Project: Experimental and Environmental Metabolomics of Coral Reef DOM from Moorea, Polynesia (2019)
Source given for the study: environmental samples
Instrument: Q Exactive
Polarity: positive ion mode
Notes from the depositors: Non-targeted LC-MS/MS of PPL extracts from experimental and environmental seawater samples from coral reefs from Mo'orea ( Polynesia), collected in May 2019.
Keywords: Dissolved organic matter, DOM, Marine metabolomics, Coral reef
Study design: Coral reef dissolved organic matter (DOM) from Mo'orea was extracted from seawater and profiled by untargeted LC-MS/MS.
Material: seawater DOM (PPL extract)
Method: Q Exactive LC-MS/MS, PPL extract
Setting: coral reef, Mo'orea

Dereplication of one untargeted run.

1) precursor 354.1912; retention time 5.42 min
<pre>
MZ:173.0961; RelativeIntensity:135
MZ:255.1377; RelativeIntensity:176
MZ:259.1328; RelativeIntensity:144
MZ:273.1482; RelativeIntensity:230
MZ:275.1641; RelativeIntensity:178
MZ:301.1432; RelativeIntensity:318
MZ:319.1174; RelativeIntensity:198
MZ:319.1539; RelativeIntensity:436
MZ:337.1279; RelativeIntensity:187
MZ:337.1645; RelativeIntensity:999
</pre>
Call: Assigned ions: 337.1645 C18H25O6+, 319.1539 C18H23O5+, 301.1432 C18H21O4+, 275.1641 C17H23O3+, 273.1482 C17H21O3+, 255.1377 C17H19O2+. Likely formula C18H24O6 ([M+NH4]+, ion C18H28NO6+).

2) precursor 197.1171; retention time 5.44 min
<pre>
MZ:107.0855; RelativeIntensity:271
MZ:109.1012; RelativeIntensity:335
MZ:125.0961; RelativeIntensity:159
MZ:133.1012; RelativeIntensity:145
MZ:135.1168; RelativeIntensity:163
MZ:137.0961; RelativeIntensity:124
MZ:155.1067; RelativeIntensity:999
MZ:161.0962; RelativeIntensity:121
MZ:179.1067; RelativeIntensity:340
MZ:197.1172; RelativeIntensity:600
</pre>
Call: Fragments: 179.1067 C11H15O2+, 155.1067 C9H15O2+. Composition C11H17O3+; not identified further.

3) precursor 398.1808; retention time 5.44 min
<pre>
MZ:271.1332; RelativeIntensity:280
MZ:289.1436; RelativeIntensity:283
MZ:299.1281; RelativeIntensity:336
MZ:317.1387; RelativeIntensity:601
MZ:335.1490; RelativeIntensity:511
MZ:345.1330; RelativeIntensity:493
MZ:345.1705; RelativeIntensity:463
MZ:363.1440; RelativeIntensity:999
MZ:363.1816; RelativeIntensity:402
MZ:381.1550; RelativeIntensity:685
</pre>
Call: Assigned ions: 381.1550 C19H25O8+, 363.1440 C19H23O7+, 345.1330 C19H21O6+, 335.1490 C18H23O6+, 317.1387 C18H21O5+, 299.1281 C18H19O4+. Likely formula C19H24O8 ([M+NH4]+, ion C19H28NO8+).

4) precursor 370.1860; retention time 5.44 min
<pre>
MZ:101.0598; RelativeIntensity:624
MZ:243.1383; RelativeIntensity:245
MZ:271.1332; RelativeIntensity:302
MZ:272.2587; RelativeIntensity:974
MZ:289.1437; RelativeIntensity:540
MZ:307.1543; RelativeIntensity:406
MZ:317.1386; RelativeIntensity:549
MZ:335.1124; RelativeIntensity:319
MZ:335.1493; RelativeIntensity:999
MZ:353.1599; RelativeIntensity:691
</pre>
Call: Assigned ions: 353.1599 C18H25O7+, 335.1493 C18H23O6+, 317.1386 C18H21O5+, 101.0598 C5H9O2+. Likely formula C18H24O7 ([M+NH4]+, ion C18H28NO7+).

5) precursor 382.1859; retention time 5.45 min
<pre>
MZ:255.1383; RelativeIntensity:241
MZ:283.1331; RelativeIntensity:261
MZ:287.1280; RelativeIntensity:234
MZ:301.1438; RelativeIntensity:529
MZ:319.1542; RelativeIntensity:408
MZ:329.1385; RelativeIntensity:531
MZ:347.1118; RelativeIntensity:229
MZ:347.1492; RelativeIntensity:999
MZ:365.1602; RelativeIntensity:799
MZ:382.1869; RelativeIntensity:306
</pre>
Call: Likely formula C19H24O7 ([M+NH4]+, ion C19H28NO7+).

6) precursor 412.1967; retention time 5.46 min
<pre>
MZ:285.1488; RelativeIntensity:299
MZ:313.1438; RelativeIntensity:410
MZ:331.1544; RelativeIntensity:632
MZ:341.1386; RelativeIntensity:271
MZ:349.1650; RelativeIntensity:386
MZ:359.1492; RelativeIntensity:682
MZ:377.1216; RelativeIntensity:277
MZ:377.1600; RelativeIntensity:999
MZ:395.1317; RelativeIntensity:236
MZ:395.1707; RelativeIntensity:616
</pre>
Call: Fragment formulas: 395.1707 C20H27O8+, 377.1600 C20H25O7+, 359.1492 C20H23O6+, 349.1650 C19H25O6+, 331.1544 C19H23O5+, 313.1438 C19H21O4+. Likely formula C20H26O8 ([M+NH4]+, ion C20H30NO8+).

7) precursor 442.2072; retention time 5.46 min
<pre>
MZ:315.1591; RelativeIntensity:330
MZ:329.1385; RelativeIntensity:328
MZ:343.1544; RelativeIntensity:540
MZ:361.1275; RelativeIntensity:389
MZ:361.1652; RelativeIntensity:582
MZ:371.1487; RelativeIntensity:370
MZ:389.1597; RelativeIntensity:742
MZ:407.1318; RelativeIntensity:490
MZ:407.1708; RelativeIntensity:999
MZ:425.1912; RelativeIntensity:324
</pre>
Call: Fragment formulas: 407.1708 C21H27O8+, 389.1597 C21H25O7+, 371.1487 C21H23O6+, 361.1652 C20H25O6+, 361.1275 C19H21O7+, 343.1544 C20H23O5+. Likely formula C21H28O9 ([M+NH4]+, ion C21H32NO9+).

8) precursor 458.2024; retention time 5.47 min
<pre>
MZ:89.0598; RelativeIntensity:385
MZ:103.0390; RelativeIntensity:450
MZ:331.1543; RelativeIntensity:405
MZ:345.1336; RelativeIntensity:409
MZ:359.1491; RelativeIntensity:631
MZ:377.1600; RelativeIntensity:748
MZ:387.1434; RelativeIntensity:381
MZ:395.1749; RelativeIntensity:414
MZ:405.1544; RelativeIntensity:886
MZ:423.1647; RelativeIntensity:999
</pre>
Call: Main product ions: 423.1647 C21H27O9+, 405.1544 C21H25O8+, 377.1600 C20H25O7+, 359.1491 C20H23O6+, 345.1336 C19H21O6+, 103.0390 C4H7O3+. Composition C21H32NO10+; not identified further.

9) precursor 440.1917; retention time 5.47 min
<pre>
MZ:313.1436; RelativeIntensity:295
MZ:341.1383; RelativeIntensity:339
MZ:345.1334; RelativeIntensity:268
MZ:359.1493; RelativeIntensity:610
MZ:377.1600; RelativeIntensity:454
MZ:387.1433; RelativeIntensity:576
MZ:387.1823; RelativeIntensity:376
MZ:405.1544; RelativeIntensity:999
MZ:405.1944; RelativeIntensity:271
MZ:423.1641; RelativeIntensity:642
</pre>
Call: Peaks explained: 423.1641 C21H27O9+, 405.1544 C21H25O8+. Likely formula C21H26O9 ([M+NH4]+, ion C21H30NO9+).

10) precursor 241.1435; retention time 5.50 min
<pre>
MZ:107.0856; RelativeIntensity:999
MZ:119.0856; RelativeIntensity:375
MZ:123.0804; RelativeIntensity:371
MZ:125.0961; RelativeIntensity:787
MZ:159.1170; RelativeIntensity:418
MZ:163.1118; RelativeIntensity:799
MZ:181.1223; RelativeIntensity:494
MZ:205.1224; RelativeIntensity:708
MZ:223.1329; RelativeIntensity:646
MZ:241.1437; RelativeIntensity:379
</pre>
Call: Main product ions: 163.1118 C11H15O+, 107.0856 C8H11+. Composition C13H21O4+; not identified further.

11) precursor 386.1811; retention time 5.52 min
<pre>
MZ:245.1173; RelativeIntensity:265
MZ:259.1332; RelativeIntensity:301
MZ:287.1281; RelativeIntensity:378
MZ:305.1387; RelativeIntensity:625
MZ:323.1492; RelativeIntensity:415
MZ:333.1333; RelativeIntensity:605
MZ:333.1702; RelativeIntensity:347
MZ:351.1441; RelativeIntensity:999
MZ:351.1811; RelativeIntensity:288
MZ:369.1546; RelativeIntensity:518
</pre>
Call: Fragment formulas: 369.1546 C18H25O8+, 351.1441 C18H23O7+, 333.1333 C18H21O6+, 305.1387 C17H21O5+. Likely formula C18H24O8 ([M+NH4]+, ion C18H28NO8+).

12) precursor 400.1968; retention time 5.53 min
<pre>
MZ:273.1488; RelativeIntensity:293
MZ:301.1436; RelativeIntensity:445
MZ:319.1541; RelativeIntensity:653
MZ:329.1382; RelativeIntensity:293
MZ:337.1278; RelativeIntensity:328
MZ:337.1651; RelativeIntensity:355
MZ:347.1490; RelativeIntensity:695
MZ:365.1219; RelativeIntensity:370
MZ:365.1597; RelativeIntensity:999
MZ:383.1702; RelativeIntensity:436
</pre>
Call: Peaks explained: 365.1597 C19H25O7+, 347.1490 C19H23O6+. Likely formula C19H26O8 ([M+NH4]+, ion C19H30NO8+).
